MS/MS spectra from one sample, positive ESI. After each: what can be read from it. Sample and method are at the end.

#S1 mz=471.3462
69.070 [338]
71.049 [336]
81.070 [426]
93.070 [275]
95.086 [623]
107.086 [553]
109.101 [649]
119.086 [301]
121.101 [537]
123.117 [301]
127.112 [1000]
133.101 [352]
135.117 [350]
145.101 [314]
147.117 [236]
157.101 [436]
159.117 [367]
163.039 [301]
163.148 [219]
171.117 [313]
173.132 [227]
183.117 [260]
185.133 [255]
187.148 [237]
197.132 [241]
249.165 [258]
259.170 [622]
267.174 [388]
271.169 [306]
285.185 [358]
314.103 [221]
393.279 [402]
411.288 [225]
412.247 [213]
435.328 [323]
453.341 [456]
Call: The ion is C30H47O4+. RT 5.7 min.
Peak formulas, by exact mass: m/z 411.288 C27H39O3+ loss of C3H8O; m/z 393.279 C27H37O2+ loss of C3H10O2; m/z 285.185 C19H25O2+; m/z 271.169 C18H23O2+; m/z 267.174 C19H23O+; m/z 259.170 C17H23O2+; m/z 249.165 C19H21+; m/z 197.132 C15H17+; m/z 187.148 C14H19+; m/z 185.133 C14H17+; m/z 183.117 C14H15+; m/z 173.132 C13H17+; m/z 171.117 C13H15+; m/z 163.148 C12H19+; m/z 163.039 C9H7O3+; m/z 159.117 C12H15+; m/z 157.101 C12H13+; m/z 147.117 C11H15+; m/z 145.101 C11H13+; m/z 135.117 C10H15+; m/z 133.101 C10H13+; m/z 127.112 C8H15O+; m/z 123.117 C9H15+; m/z 121.101 C9H13+; m/z 119.086 C9H11+; m/z 109.101 C8H13+; m/z 107.086 C8H11+; m/z 95.086 C7H11+; m/z 93.070 C7H9+; m/z 81.070 C6H9+; m/z 71.049 C4H7O+; m/z 69.070 C5H9+

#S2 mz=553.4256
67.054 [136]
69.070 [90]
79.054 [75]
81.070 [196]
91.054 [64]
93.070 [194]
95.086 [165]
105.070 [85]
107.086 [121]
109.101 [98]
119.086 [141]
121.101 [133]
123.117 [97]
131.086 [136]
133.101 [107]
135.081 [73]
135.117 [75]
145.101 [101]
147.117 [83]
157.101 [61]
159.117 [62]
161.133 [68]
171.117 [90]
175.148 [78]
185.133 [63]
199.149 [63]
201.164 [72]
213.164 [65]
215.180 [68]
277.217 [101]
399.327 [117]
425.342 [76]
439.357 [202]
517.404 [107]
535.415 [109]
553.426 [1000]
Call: The ion is C36H57O4+. RT 6.1 min.
Peak formulas, by exact mass: m/z 553.426 C36H57O4+ precursor; m/z 535.415 C36H55O3+ loss of H2O; m/z 517.404 C36H53O2+ loss of 2 H2O; m/z 439.357 C30H47O2+; m/z 425.342 C29H45O2+; m/z 399.327 C27H43O2+; m/z 277.217 C18H29O2+; m/z 215.180 C16H23+; m/z 213.164 C16H21+; m/z 201.164 C15H21+; m/z 199.149 C15H19+; m/z 185.133 C14H17+; m/z 175.148 C13H19+; m/z 171.117 C13H15+; m/z 161.133 C12H17+; m/z 159.117 C12H15+; m/z 157.101 C12H13+; m/z 147.117 C11H15+; m/z 145.101 C11H13+; m/z 135.117 C10H15+; m/z 135.081 C9H11O+; m/z 133.101 C10H13+; m/z 131.086 C10H11+; m/z 123.117 C9H15+; m/z 121.101 C9H13+; m/z 119.086 C9H11+; m/z 109.101 C8H13+; m/z 107.086 C8H11+; m/z 105.070 C8H9+; m/z 95.086 C7H11+; m/z 93.070 C7H9+; m/z 91.054 C7H7+; m/z 81.070 C6H9+; m/z 79.054 C6H7+; m/z 69.070 C5H9+; m/z 67.054 C5H7+

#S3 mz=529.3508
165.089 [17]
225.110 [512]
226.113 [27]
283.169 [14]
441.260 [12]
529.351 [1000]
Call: Ion C30H50NaO6+, likely [M+Na]+ of C30H50O6; structure open. RT 6.3 min.
Peak formulas, by exact mass: m/z 529.351 C30H50NaO6+ precursor; m/z 225.110 C10H18NaO4+

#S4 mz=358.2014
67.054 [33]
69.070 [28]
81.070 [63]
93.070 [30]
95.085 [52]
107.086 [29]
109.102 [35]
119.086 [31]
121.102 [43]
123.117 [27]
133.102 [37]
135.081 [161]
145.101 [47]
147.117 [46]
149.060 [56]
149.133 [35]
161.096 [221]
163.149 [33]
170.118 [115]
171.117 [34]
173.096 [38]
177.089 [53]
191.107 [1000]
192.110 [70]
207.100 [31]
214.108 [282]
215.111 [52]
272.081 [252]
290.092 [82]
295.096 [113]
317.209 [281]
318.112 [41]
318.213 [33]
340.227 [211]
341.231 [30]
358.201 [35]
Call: The ion is C21H28NO4+. RT 6.3 min.
Peak formulas, by exact mass: m/z 358.201 C21H28NO4+ precursor; m/z 214.108 C10H16NO4+; m/z 191.107 C12H15O2+; m/z 170.118 C9H16NO2+; m/z 161.096 C11H13O+; m/z 149.060 C9H9O2+; m/z 147.117 C11H15+; m/z 145.101 C11H13+; m/z 135.081 C9H11O+; m/z 121.102 C9H13+; m/z 95.085 C7H11+; m/z 81.070 C6H9+

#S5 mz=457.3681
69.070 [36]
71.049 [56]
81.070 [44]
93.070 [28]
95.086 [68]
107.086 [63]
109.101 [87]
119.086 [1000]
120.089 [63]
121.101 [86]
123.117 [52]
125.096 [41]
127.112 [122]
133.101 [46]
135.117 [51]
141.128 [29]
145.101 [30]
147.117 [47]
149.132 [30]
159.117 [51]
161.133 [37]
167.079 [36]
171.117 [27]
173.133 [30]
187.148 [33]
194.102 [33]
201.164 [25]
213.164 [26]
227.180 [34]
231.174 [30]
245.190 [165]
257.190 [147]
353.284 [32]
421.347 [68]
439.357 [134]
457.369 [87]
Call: Ion C30H49O3+, likely [M+H]+ of C30H48O3; structure open. RT 6.4 min.
Peak formulas, by exact mass: m/z 457.369 C30H49O3+ precursor; m/z 439.357 C30H47O2+ loss of H2O; m/z 421.347 C30H45O+ loss of 2 H2O; m/z 257.190 C18H25O+; m/z 245.190 C17H25O+; m/z 159.117 C12H15+; m/z 147.117 C11H15+; m/z 135.117 C10H15+; m/z 133.101 C10H13+; m/z 127.112 C8H15O+; m/z 125.096 C8H13O+; m/z 123.117 C9H15+; m/z 121.101 C9H13+; m/z 119.086 C9H11+; m/z 109.101 C8H13+; m/z 107.086 C8H11+; m/z 95.086 C7H11+; m/z 81.070 C6H9+; m/z 71.049 C4H7O+

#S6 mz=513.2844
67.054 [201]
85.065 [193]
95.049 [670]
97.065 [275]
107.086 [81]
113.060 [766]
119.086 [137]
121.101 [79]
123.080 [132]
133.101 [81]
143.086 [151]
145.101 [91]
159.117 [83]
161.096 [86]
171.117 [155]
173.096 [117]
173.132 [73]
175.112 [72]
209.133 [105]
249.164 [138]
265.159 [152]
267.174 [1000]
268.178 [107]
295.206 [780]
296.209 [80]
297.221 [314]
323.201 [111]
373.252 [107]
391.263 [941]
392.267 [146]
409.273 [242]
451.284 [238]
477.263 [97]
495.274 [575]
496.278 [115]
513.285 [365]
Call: The ion is C30H41O7+. RT 5.7 min.
Peak formulas, by exact mass: m/z 513.285 C30H41O7+ precursor; m/z 495.274 C30H39O6+ loss of H2O; m/z 477.263 C30H37O5+ loss of 2 H2O; m/z 451.284 C29H39O4+ loss of CH2O3; m/z 409.273 C27H37O3+; m/z 391.263 C27H35O2+; m/z 373.252 C27H33O+; m/z 323.201 C22H27O2+; m/z 297.221 C21H29O+; m/z 295.206 C21H27O+; m/z 267.174 C19H23O+; m/z 265.159 C19H21O+; m/z 249.164 C19H21+; m/z 209.133 C16H17+; m/z 175.112 C12H15O+; m/z 173.132 C13H17+; m/z 173.096 C12H13O+; m/z 171.117 C13H15+; m/z 161.096 C11H13O+; m/z 159.117 C12H15+; m/z 145.101 C11H13+; m/z 143.086 C11H11+; m/z 133.101 C10H13+; m/z 123.080 C8H11O+; m/z 121.101 C9H13+; m/z 119.086 C9H11+; m/z 113.060 C6H9O2+; m/z 107.086 C8H11+; m/z 97.065 C6H9O+; m/z 95.049 C6H7O+; m/z 85.065 C5H9O+; m/z 67.054 C5H7+

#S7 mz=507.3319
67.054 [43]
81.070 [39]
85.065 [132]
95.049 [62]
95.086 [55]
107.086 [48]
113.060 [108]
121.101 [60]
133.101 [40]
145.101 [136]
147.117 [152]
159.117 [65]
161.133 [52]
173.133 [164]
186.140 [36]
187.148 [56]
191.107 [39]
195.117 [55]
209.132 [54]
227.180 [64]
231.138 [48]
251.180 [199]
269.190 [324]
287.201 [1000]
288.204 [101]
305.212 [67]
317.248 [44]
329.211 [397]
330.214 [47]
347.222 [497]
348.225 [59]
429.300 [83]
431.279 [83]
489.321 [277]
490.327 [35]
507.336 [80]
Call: The ion is C29H47O7+. RT 6.1 min.
Peak formulas, by exact mass: m/z 507.336 C29H47O7+ precursor; m/z 489.321 C29H45O6+ loss of H2O; m/z 431.279 C26H39O5+ loss of C3H8O2; m/z 429.300 C27H41O4+ loss of C2H6O3; m/z 347.222 C21H31O4+; m/z 329.211 C21H29O3+; m/z 317.248 C21H33O2+; m/z 305.212 C19H29O3+; m/z 287.201 C19H27O2+; m/z 269.190 C19H25O+; m/z 251.180 C19H23+; m/z 231.138 C15H19O2+; m/z 227.180 C17H23+; m/z 209.132 C16H17+; m/z 195.117 C15H15+; m/z 187.148 C14H19+; m/z 173.133 C13H17+; m/z 161.133 C12H17+; m/z 159.117 C12H15+; m/z 147.117 C11H15+; m/z 145.101 C11H13+; m/z 121.101 C9H13+; m/z 113.060 C6H9O2+; m/z 107.086 C8H11+; m/z 95.086 C7H11+; m/z 95.049 C6H7O+; m/z 85.065 C5H9O+; m/z 67.054 C5H7+

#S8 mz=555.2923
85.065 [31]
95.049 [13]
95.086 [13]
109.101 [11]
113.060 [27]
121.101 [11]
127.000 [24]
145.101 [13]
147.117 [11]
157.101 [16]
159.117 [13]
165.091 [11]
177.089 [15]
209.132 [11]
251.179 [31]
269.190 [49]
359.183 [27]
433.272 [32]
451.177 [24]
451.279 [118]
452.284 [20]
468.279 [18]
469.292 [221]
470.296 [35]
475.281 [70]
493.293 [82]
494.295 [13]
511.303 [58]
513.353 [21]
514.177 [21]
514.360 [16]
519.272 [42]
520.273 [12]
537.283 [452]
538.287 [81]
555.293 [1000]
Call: Ion C30H44NaO8+, likely [M+Na]+ of C30H44O8; structure open. RT 5.7 min.
Peak formulas, by exact mass: m/z 555.293 C30H44NaO8+ precursor; m/z 537.283 C30H42NaO7+ loss of H2O; m/z 511.303 C29H44NaO6+ loss of CO2; m/z 493.293 C29H42NaO5+ loss of CH2O3; m/z 475.281 C29H40NaO4+ loss of CH4O4; m/z 469.292 C27H42NaO5+ loss of C3H2O3; m/z 433.272 C27H38NaO3+; m/z 359.183 C19H28NaO5+; m/z 269.190 C19H25O+; m/z 251.179 C19H23+; m/z 127.000 C3H4NaO4+; m/z 113.060 C6H9O2+; m/z 85.065 C5H9O+

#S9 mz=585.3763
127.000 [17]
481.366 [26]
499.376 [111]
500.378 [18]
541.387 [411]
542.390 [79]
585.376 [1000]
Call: Ion C33H54NaO7+, likely [M+Na]+ of C33H54O7; structure open. RT 6.1 min.
Peak formulas, by exact mass: m/z 585.376 C33H54NaO7+ precursor; m/z 541.387 C32H54NaO5+ loss of CO2; m/z 499.376 C30H52NaO4+ loss of C3H2O3; m/z 481.366 C30H50NaO3+; m/z 127.000 C3H4NaO4+

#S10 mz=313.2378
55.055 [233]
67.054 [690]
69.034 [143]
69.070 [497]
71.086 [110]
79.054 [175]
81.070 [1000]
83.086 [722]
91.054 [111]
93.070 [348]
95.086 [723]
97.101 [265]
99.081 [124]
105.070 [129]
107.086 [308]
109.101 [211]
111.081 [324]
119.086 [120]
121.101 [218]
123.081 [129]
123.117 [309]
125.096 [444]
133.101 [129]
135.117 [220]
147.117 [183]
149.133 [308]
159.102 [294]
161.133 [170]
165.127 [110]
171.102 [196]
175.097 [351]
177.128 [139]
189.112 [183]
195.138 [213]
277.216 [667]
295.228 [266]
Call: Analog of FA 18:2;O; mass difference +15.9949, +O. 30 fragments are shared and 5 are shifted. Formula C18H32O4, [M+H]+. Most simply an extra oxygen (hydroxylated or oxidized form), position undetermined. Treat the relationship as a lead only. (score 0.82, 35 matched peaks). RT 5.8 min.
Peak formulas, by exact mass: m/z 277.216 C18H29O2+ loss of 2 H2O; m/z 189.112 C9H17O4+; m/z 165.127 C11H17O+; m/z 161.133 C12H17+; m/z 149.133 C11H17+; m/z 147.117 C11H15+; m/z 135.117 C10H15+; m/z 133.101 C10H13+; m/z 125.096 C8H13O+; m/z 123.117 C9H15+; m/z 123.081 C8H11O+; m/z 121.101 C9H13+; m/z 119.086 C9H11+; m/z 111.081 C7H11O+; m/z 109.101 C8H13+; m/z 107.086 C8H11+; m/z 105.070 C8H9+; m/z 99.081 C6H11O+; m/z 97.101 C7H13+; m/z 95.086 C7H11+; m/z 93.070 C7H9+; m/z 91.054 C7H7+; m/z 83.086 C6H11+; m/z 81.070 C6H9+; m/z 79.054 C6H7+; m/z 71.086 C5H11+; m/z 69.070 C5H9+; m/z 69.034 C4H5O+; m/z 67.054 C5H7+; m/z 55.055 C4H7+

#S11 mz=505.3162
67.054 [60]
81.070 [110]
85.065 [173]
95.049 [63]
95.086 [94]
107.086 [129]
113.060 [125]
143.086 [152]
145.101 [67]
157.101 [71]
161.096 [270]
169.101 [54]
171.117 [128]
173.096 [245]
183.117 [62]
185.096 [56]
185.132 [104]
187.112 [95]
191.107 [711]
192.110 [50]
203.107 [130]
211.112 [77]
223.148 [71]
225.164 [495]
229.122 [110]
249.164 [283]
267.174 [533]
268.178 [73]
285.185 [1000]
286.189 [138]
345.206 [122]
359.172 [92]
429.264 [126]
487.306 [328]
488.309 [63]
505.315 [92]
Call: The ion is C29H45O7+. RT 6.1 min.
Peak formulas, by exact mass: m/z 505.315 C29H45O7+ precursor; m/z 487.306 C29H43O6+ loss of H2O; m/z 429.264 C26H37O5+ loss of C3H8O2; m/z 345.206 C21H29O4+; m/z 285.185 C19H25O2+; m/z 267.174 C19H23O+; m/z 249.164 C19H21+; m/z 229.122 C15H17O2+; m/z 225.164 C17H21+; m/z 223.148 C17H19+; m/z 211.112 C15H15O+; m/z 203.107 C13H15O2+; m/z 191.107 C12H15O2+; m/z 187.112 C13H15O+; m/z 185.132 C14H17+; m/z 185.096 C13H13O+; m/z 183.117 C14H15+; m/z 173.096 C12H13O+; m/z 171.117 C13H15+; m/z 169.101 C13H13+; m/z 161.096 C11H13O+; m/z 157.101 C12H13+; m/z 145.101 C11H13+; m/z 143.086 C11H11+; m/z 113.060 C6H9O2+; m/z 107.086 C8H11+; m/z 95.086 C7H11+; m/z 95.049 C6H7O+; m/z 85.065 C5H9O+; m/z 81.070 C6H9+; m/z 67.054 C5H7+

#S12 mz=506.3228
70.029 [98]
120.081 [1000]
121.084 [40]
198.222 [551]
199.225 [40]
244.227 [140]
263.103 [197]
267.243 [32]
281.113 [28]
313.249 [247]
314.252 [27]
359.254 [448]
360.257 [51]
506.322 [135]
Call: Ion C27H44N3O6+, likely [M+H]+ of C27H43N3O6; structure open. Likely class: Carboxylic acids and derivatives. RT 5.7 min.
Peak formulas, by exact mass: m/z 506.322 C27H44N3O6+ precursor; m/z 359.254 C18H35N2O5+; m/z 313.249 C17H33N2O3+; m/z 263.103 C13H15N2O4+; m/z 244.227 C14H30NO2+; m/z 198.222 C13H28N+; m/z 120.081 C8H10N+; m/z 70.029 C3H4NO+

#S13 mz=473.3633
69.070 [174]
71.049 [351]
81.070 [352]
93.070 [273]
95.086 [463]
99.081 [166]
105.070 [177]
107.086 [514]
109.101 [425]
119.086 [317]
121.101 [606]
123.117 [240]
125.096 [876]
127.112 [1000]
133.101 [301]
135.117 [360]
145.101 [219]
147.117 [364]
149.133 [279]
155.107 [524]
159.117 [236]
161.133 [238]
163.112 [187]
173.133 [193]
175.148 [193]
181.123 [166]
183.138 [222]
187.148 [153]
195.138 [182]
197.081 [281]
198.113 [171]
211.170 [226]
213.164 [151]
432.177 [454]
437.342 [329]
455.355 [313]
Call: The ion is C30H49O4+. RT 6.2 min.
Peak formulas, by exact mass: m/z 437.342 C30H45O2+ loss of 2 H2O; m/z 213.164 C16H21+; m/z 211.170 C13H23O2+; m/z 197.081 C10H13O4+; m/z 195.138 C12H19O2+; m/z 187.148 C14H19+; m/z 183.138 C11H19O2+; m/z 181.123 C11H17O2+; m/z 175.148 C13H19+; m/z 173.133 C13H17+; m/z 163.112 C11H15O+; m/z 161.133 C12H17+; m/z 159.117 C12H15+; m/z 155.107 C9H15O2+; m/z 149.133 C11H17+; m/z 147.117 C11H15+; m/z 145.101 C11H13+; m/z 135.117 C10H15+; m/z 133.101 C10H13+; m/z 127.112 C8H15O+; m/z 125.096 C8H13O+; m/z 123.117 C9H15+; m/z 121.101 C9H13+; m/z 119.086 C9H11+; m/z 109.101 C8H13+; m/z 107.086 C8H11+; m/z 105.070 C8H9+; m/z 99.081 C6H11O+; m/z 95.086 C7H11+; m/z 93.070 C7H9+; m/z 81.070 C6H9+; m/z 71.049 C4H7O+; m/z 69.070 C5H9+

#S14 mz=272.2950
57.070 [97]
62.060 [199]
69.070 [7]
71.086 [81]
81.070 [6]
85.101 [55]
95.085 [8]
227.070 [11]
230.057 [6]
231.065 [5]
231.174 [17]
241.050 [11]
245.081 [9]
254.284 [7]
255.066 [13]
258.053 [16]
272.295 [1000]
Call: Ion C17H38NO+, likely [M+H]+ of C17H37NO; structure open. RT 6.2 min.
Ranked candidates for C17H37NO [M+H]+: CCCCCCCCCCCCCC(C)NCCO (in silico) 0.12; 2-pentadecoxyethanamine, CCCCCCCCCCCCCCCOCCN 0.10; not listed 0.78
Peak formulas, by exact mass: m/z 272.295 C17H38NO+ precursor; m/z 85.101 C6H13+; m/z 71.086 C5H11+; m/z 62.060 C2H8NO+; m/z 57.070 C4H9+

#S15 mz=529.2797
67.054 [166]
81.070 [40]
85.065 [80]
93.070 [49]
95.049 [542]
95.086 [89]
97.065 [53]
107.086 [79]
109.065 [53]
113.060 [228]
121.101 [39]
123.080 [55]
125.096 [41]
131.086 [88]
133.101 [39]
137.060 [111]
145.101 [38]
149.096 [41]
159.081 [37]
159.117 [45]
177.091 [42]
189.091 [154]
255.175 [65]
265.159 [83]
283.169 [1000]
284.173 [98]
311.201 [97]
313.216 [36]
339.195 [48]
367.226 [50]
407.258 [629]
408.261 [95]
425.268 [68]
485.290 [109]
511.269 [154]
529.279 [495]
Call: The ion is C30H41O8+. Likely class: Steroids and steroid derivatives. RT 6.0 min.
Peak formulas, by exact mass: m/z 529.279 C30H41O8+ precursor; m/z 511.269 C30H39O7+ loss of H2O; m/z 485.290 C29H41O6+ loss of CO2; m/z 425.268 C27H37O4+; m/z 407.258 C27H35O3+; m/z 367.226 C24H31O3+; m/z 339.195 C22H27O3+; m/z 311.201 C21H27O2+; m/z 283.169 C19H23O2+; m/z 265.159 C19H21O+; m/z 255.175 C18H23O+; m/z 189.091 C12H13O2+; m/z 177.091 C11H13O2+; m/z 159.117 C12H15+; m/z 149.096 C10H13O+; m/z 137.060 C8H9O2+; m/z 131.086 C10H11+; m/z 125.096 C8H13O+; m/z 123.080 C8H11O+; m/z 113.060 C6H9O2+; m/z 109.065 C7H9O+; m/z 107.086 C8H11+; m/z 97.065 C6H9O+; m/z 95.086 C7H11+; m/z 95.049 C6H7O+; m/z 93.070 C7H9+; m/z 85.065 C5H9O+; m/z 81.070 C6H9+; m/z 67.054 C5H7+

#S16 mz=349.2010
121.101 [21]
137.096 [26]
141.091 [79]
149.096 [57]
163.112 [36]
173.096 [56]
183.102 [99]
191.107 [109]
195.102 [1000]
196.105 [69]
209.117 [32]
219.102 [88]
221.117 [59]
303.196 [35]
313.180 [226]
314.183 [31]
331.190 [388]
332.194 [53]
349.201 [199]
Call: The ion is C20H29O5+. RT 6.0 min.
Peak formulas, by exact mass: m/z 349.201 C20H29O5+ precursor; m/z 331.190 C20H27O4+ loss of H2O; m/z 313.180 C20H25O3+ loss of 2 H2O; m/z 221.117 C13H17O3+; m/z 219.102 C13H15O3+; m/z 195.102 C11H15O3+; m/z 191.107 C12H15O2+; m/z 183.102 C10H15O3+; m/z 173.096 C12H13O+; m/z 149.096 C10H13O+; m/z 141.091 C8H13O2+

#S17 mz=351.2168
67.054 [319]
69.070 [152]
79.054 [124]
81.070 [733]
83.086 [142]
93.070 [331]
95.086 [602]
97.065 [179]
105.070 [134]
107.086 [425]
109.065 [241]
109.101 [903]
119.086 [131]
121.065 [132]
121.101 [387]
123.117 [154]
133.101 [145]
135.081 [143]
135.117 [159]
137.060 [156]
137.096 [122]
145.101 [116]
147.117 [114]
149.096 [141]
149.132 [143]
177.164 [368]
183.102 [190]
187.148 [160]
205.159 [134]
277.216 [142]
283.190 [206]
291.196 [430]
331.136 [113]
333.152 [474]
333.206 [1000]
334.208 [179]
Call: Ion C20H31O5+, likely [M+H]+ of C20H30O5; structure open. RT 6.3 min.
Peak formulas, by exact mass: m/z 333.206 C20H29O4+ loss of H2O; m/z 291.196 C18H27O3+ loss of C2H4O2; m/z 283.190 C16H27O4+ loss of C4H4O; m/z 277.216 C18H29O2+ loss of C2H2O3; m/z 205.159 C14H21O+; m/z 187.148 C14H19+; m/z 183.102 C10H15O3+; m/z 177.164 C13H21+; m/z 149.132 C11H17+; m/z 149.096 C10H13O+; m/z 147.117 C11H15+; m/z 145.101 C11H13+; m/z 137.096 C9H13O+; m/z 137.060 C8H9O2+; m/z 135.117 C10H15+; m/z 135.081 C9H11O+; m/z 133.101 C10H13+; m/z 123.117 C9H15+; m/z 121.101 C9H13+; m/z 121.065 C8H9O+; m/z 119.086 C9H11+; m/z 109.101 C8H13+; m/z 109.065 C7H9O+; m/z 107.086 C8H11+; m/z 105.070 C8H9+; m/z 97.065 C6H9O+; m/z 95.086 C7H11+; m/z 93.070 C7H9+; m/z 83.086 C6H11+; m/z 81.070 C6H9+; m/z 79.054 C6H7+; m/z 69.070 C5H9+; m/z 67.054 C5H7+

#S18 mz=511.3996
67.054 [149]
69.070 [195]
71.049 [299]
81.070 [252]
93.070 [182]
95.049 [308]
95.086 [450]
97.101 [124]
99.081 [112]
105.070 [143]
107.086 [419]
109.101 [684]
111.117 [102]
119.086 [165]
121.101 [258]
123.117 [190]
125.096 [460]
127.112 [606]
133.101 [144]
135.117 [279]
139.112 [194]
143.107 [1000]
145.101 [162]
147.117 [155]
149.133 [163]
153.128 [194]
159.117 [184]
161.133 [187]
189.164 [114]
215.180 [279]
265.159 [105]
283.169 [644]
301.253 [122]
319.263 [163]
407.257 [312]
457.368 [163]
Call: Ion C30H55O6+, likely [M+H]+ of C30H54O6; structure open. Likely class: Prenol lipids. RT 6.1 min.
Peak formulas, by exact mass: m/z 457.368 C30H49O3+ loss of 3 H2O; m/z 319.263 C21H35O2+; m/z 265.159 C19H21O+; m/z 215.180 C16H23+; m/z 189.164 C14H21+; m/z 161.133 C12H17+; m/z 159.117 C12H15+; m/z 153.128 C10H17O+; m/z 149.133 C11H17+; m/z 147.117 C11H15+; m/z 145.101 C11H13+; m/z 143.107 C8H15O2+; m/z 139.112 C9H15O+; m/z 135.117 C10H15+; m/z 133.101 C10H13+; m/z 127.112 C8H15O+; m/z 125.096 C8H13O+; m/z 123.117 C9H15+; m/z 121.101 C9H13+; m/z 119.086 C9H11+; m/z 111.117 C8H15+; m/z 109.101 C8H13+; m/z 107.086 C8H11+; m/z 105.070 C8H9+; m/z 99.081 C6H11O+; m/z 97.101 C7H13+; m/z 95.086 C7H11+; m/z 95.049 C6H7O+; m/z 93.070 C7H9+; m/z 81.070 C6H9+; m/z 71.049 C4H7O+; m/z 69.070 C5H9+; m/z 67.054 C5H7+

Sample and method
Species: Alternaria
MS platform: Q Exactive
Study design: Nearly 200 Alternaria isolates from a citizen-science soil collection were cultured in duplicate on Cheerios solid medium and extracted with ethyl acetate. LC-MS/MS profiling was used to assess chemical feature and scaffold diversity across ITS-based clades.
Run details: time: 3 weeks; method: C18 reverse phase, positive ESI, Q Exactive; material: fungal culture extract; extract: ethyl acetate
Project: Chemical and Genetic Fungal Diversity
Accession: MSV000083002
